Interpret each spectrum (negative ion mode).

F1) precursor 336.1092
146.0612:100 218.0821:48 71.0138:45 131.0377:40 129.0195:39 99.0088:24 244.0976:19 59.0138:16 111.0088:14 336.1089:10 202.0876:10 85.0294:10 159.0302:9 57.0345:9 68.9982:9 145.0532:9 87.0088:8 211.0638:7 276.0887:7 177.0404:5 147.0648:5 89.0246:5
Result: Ion formula C16H18NO7-; adduct and structure open. (p = 0.99). CE 27.5.
Peaks: 57.0345 C3H5O- | 59.0138 C2H3O2- | 68.9982 C3HO2- | 71.0138 C3H3O2- | 85.0294 C4H5O2- | 87.0088 C3H3O3- | 89.0246 C3H5O3- | 99.0088 C4H3O3- | 111.0088 C5H3O3- | 129.0195 C5H5O4- | 131.0377 C8H5NO-• | 146.0612 C9H8NO- | 159.0302 C6H7O5- | 177.0404 C6H9O6- | 202.0876 C12H12NO2- | 218.0821 C12H12NO3- | 244.0976 C14H14NO3- | 276.0887 C14H14NO5- | 336.1089 precursor

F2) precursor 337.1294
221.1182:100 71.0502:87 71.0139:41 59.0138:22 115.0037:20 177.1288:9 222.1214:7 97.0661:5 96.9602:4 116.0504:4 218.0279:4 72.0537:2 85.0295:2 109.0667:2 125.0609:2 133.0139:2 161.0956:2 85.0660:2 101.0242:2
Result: C17H21O7-; most likely C17H22O7 as [M-H]-. No structure assigned. (p = 0.98). CE 27.5.
Peaks: 59.0138 C2H3O2- | 71.0139 C3H3O2- | 71.0502 C4H7O- | 97.0661 C6H9O- | 115.0037 C4H3O4- | 177.1288 C12H17O- | 221.1182 C13H17O3-

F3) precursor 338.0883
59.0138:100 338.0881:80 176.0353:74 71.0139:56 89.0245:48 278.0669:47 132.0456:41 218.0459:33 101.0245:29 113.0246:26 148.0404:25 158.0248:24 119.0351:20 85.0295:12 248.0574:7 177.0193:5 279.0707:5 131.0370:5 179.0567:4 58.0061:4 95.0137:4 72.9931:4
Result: Ion formula C15H16NO8-; adduct and structure open. (p = 0.99). CE 27.5.
Peaks: 59.0138 C2H3O2- | 71.0139 C3H3O2- | 85.0295 C4H5O2- | 89.0245 C3H5O3- | 101.0245 C4H5O3- | 113.0246 C5H5O3- | 119.0351 C4H7O4- | 132.0456 C8H6NO- | 148.0404 C8H6NO2- | 176.0353 C9H6NO3- | 177.0193 C9H5O4- | 179.0567 C6H11O6- | 218.0459 C11H8NO4- | 248.0574 C12H10NO5- | 278.0669 C13H12NO6- | 338.0881 precursor

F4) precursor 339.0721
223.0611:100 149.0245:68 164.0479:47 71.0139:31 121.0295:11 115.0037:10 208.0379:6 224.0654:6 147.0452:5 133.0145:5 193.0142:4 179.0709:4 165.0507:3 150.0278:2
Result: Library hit: Sinapoyl malate; C15H16O9; [M-H]-; COc1cc(C=CC(=O)OC(CC(=O)O)C(=O)O)cc(OC)c1O. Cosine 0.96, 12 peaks. CE 27.5.
Peaks: 71.0139 C3H3O2- | 115.0037 C4H3O4- (piece *C(CC(=O)O)C(=O)O) | 121.0295 C7H5O2- | 133.0145 C4H5O5- (piece *OC(CC(=O)O)C(=O)O) | 147.0452 C9H7O2- | 149.0245 C8H5O3- | 164.0479 C9H8O3-• | 179.0709 C10H11O3- (piece *C=Cc1cc(OC)c(O)c(OC)c1) | 193.0142 C9H5O5- | 223.0611 C11H11O5- (piece *OC(=O)C=Cc1cc(OC)c(O)c(OC)c1)

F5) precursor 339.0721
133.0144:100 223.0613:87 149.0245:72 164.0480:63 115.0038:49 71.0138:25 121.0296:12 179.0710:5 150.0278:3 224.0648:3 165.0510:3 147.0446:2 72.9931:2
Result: [M-H]-, C15H16O9, COc1cc(C=CC(=O)OC(CC(=O)O)C(=O)O)cc(OC)c1O, Sinapoyl malate [level 2]. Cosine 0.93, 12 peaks. CE 27.5.
Peaks: 71.0138 C3H3O2- | 72.9931 C2HO3- | 115.0038 C4H3O4- (piece *C(CC(=O)O)C(=O)O) | 121.0296 C7H5O2- | 133.0144 C4H5O5- (piece *OC(CC(=O)O)C(=O)O) | 147.0446 C9H7O2- | 149.0245 C8H5O3- | 164.0480 C9H8O3-• | 179.0710 C10H11O3- (piece *C=Cc1cc(OC)c(O)c(OC)c1) | 223.0613 C11H11O5- (piece *OC(=O)C=Cc1cc(OC)c(O)c(OC)c1)

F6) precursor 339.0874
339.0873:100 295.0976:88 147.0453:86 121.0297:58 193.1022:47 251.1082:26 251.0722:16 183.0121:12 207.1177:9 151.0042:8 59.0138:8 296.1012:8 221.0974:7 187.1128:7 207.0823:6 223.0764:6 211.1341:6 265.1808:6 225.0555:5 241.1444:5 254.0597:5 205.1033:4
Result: C19H15O6-; most likely C19H16O6 as [M-H]-. No structure assigned. (p = 0.79). CE 27.5.
Peaks: 59.0138 C2H3O2- | 121.0297 C7H5O2- | 147.0453 C9H7O2- | 193.1022 C15H13- | 205.1033 C16H13- | 207.0823 C15H11O- | 207.1177 C16H15- | 221.0974 C16H13O- | 223.0764 C15H11O2- | 225.0555 C14H9O3- | 251.0722 C16H11O3- | 251.1082 C17H15O2- | 295.0976 C18H15O4- | 339.0873 precursor

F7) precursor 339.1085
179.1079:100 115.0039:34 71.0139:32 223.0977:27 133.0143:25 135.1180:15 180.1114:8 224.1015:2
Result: Best ion formula, uncertain: C16H19O8-. (p = 0.89). CE 27.5.
Peaks: 71.0139 C3H3O2- | 115.0039 C4H3O4- | 133.0143 C4H5O5- | 135.1180 C10H15- | 179.1079 C11H15O2- | 223.0977 C12H15O4-

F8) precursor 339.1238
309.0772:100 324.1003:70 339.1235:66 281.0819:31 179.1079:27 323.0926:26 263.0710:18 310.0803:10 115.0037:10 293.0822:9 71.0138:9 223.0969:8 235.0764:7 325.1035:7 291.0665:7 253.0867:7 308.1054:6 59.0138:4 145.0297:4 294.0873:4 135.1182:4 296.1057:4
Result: C20H19O5-; most likely C20H20O5 as [M-H]-. No structure assigned. (p = 0.97). CE 27.5.
Peaks: 59.0138 C2H3O2- | 71.0138 C3H3O2- | 115.0037 C4H3O4- | 145.0297 C9H5O2- | 235.0764 C16H11O2- | 253.0867 C16H13O3- | 281.0819 C17H13O4- | 291.0665 C18H11O4- | 293.0822 C18H13O4- | 309.0772 C18H13O5- | 323.0926 C19H15O5- | 324.1003 C19H16O5-• | 339.1235 precursor

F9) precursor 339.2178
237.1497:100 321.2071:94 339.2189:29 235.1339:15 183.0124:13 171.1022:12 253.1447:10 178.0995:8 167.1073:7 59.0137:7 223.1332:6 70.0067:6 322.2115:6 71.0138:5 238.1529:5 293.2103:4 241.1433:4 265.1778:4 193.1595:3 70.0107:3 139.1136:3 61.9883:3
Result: C19H31O5-; most likely C19H32O5 as [M-H]-. No structure assigned. (p = 0.96). CE 27.5.
Peaks: 59.0137 C2H3O2- | 71.0138 C3H3O2- | 167.1073 C10H15O2- | 171.1022 C9H15O3- | 235.1339 C14H19O3- | 237.1497 C14H21O3- | 253.1447 C14H21O4- | 321.2071 C19H29O4- | 339.2189 precursor

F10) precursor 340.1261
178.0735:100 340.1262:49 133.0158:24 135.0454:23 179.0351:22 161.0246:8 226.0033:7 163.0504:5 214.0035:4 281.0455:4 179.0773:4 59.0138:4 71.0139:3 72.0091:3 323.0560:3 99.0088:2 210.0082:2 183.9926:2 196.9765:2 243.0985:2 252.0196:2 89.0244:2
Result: C13H18N5O6-; most likely C13H19N5O6 as [M-H]-. No structure assigned. Class: Purine nucleosides. (p = 0.97). CE 27.5.
Chance of each structure for C13H19N5O6 [M-H]-: CN(C)c1nc2c(ncn2C2OC(CO)C(O)C(O)C2O)c(=O)[nH]1 (0.44) | CN(C)c1nc2ncn(C3OC(CO)C(O)C(O)C3O)c2c(=O)[nH]1 (0.26) | none of these (0.30)
Peaks: 135.0454 C8H7O2- | 161.0246 C9H5O3- | 178.0735 C7H8N5O- | 179.0351 C9H7O4- | 340.1262 precursor

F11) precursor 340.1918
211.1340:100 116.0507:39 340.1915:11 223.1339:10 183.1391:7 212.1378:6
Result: C21H26NO3-; most likely C21H27NO3 as [M-H]-. No structure assigned. (p = 0.90). CE 27.5.
Peaks: 116.0507 C8H6N- | 183.1391 C11H19O2- | 211.1340 C12H19O3- | 223.1339 C13H19O3- | 340.1915 precursor

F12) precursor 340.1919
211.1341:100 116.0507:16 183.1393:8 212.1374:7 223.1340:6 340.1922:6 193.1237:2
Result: C21H26NO3-; most likely C21H27NO3 as [M-H]-. No structure assigned. (p = 0.90). CE 27.5.
Peaks: 116.0507 C8H6N- | 183.1393 C11H19O2- | 211.1341 C12H19O3- | 223.1340 C13H19O3- | 340.1922 precursor

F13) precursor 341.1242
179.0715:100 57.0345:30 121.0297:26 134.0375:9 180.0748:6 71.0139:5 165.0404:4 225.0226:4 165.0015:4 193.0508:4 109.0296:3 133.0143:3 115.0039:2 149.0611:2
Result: C16H21O8-; most likely C16H22O8 as [M-H]-. No structure assigned. Class: Organooxygen compounds. (p = 0.96). CE 27.5.
Chance of each structure for C16H22O8 [M-H]-: Myzodendrone, CC(=O)CCc1ccc(O)c(OC2OC(CO)C(O)C(O)C2O)c1 (0.10) | CC(=O)CCc1ccc(OC2OC(CO)C(O)C(O)C2O)c(O)c1 (0.06) | none of these (0.84)
Peaks: 57.0345 C3H5O- | 71.0139 C3H3O2- | 121.0297 C7H5O2- | 165.0404 C5H9O6- | 179.0715 C10H11O3-

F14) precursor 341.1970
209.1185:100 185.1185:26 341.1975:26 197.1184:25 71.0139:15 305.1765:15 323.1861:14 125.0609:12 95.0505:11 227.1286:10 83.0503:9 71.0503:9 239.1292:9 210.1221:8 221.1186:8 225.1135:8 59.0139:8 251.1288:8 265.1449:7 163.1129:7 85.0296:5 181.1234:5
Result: C18H29O6-; most likely C18H30O6 as [M-H]-. No structure assigned. (p = 0.99). CE 27.5.
Peaks: 59.0139 C2H3O2- | 71.0139 C3H3O2- | 71.0503 C4H7O- | 83.0503 C5H7O- | 85.0296 C4H5O2- | 95.0505 C6H7O- | 125.0609 C7H9O2- | 163.1129 C11H15O- | 181.1234 C11H17O2- | 185.1185 C10H17O3- | 197.1184 C11H17O3- | 209.1185 C12H17O3- | 221.1186 C13H17O3- | 225.1135 C12H17O4- | 227.1286 C12H19O4- | 239.1292 C13H19O4- | 251.1288 C14H19O4- | 265.1449 C15H21O4- | 305.1765 C18H25O4- | 341.1975 precursor

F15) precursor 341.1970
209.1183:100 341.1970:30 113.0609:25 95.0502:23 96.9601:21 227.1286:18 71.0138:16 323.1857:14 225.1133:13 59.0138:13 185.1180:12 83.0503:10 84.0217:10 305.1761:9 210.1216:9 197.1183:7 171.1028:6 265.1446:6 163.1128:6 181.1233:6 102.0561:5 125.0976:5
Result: Ion formula C18H29O6-; adduct and structure open. (p = 1.00). CE 27.5.
Peaks: 59.0138 C2H3O2- | 71.0138 C3H3O2- | 83.0503 C5H7O- | 95.0502 C6H7O- | 113.0609 C6H9O2- | 125.0976 C8H13O- | 163.1128 C11H15O- | 171.1028 C9H15O3- | 181.1233 C11H17O2- | 185.1180 C10H17O3- | 197.1183 C11H17O3- | 209.1183 C12H17O3- | 225.1133 C12H17O4- | 227.1286 C12H19O4- | 265.1446 C15H21O4- | 305.1761 C18H25O4- | 341.1970 precursor

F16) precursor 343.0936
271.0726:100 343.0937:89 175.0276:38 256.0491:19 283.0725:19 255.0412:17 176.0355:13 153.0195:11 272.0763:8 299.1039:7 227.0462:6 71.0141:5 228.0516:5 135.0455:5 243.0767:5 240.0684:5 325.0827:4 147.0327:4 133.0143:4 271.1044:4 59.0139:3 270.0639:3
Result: Ion formula C17H15N2O6-; adduct and structure open. (p = 1.00). CE 27.5.
Peaks: 71.0141 C3H3O2- | 135.0455 C8H7O2- | 153.0195 C7H5O4- | 175.0276 C9H5NO3-• | 176.0355 C9H6NO3- | 227.0462 C12H7N2O3- | 228.0516 C9H10NO6- | 255.0412 C13H7N2O4- | 256.0491 C13H8N2O4-• | 271.0726 C14H11N2O4- | 283.0725 C15H11N2O4- | 299.1039 C16H15N2O4- | 343.0937 precursor

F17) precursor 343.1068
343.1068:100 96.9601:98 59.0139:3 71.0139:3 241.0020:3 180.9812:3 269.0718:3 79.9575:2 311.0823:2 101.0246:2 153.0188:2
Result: C12H23O9S-; most likely C12H24O9S as [M-H]-. No structure assigned. (p = 0.97). CE 27.5.
Peaks: 96.9601 HO4S- | 343.1068 precursor

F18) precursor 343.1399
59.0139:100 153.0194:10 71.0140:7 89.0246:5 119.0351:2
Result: C16H23O8-; most likely C16H24O8 as [M-H]-. No structure assigned. (p = 0.90). CE 27.5.
Peaks: 59.0139 C2H3O2- | 71.0140 C3H3O2- | 89.0246 C3H5O3- | 153.0194 C7H5O4-

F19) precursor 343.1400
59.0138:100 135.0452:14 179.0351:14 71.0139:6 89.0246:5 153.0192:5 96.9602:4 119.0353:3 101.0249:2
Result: Ion formula C16H23O8-; adduct and structure open. (p = 1.00). CE 27.5.
Peaks: 59.0138 C2H3O2- | 71.0139 C3H3O2- | 89.0246 C3H5O3- | 135.0452 C8H7O2- | 153.0192 C7H5O4- | 179.0351 C9H7O4-

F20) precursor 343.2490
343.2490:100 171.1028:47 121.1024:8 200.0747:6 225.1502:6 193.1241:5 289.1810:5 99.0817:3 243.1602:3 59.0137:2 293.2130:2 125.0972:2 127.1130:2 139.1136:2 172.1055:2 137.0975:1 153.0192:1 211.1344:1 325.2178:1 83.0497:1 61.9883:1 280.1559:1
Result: C19H35O5-; most likely C19H36O5 as [M-H]-. No structure assigned. Class: Fatty Acyls. (p = 0.94). CE 27.5.
Chance of each structure for C19H36O5 [M-H]-: 9,13-dihydroxy-10-methoxyoctadec-11-enoic acid, CCCCCC(O)C=CC(OC)C(O)CCCCCCCC(=O)O (0.30) | 9,12-dihydroxy-13-methoxyoctadec-10-enoic acid, CCCCCC(OC)C(O)C=CC(O)CCCCCCCC(=O)O (0.06) | 9,13-dihydroxy-12-methoxyoctadec-10-enoic acid, CCCCCC(O)C(C=CC(O)CCCCCCCC(=O)O)OC (0.05) | none of these (0.59)
Peaks: 59.0137 C2H3O2- | 99.0817 C6H11O- | 121.1024 C9H13- | 125.0972 C8H13O- | 127.1130 C8H15O- | 139.1136 C9H15O- | 171.1028 C9H15O3- | 225.1502 C13H21O3- | 243.1602 C13H23O4- | 293.2130 C18H29O3- | 343.2490 precursor

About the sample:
Organism listed for the study: Raphanus sativus
Mass spectrometer: Q Exactive
Dataset: Reference metabolome of Raphanus sativus, several tissues, redundant spectra removed
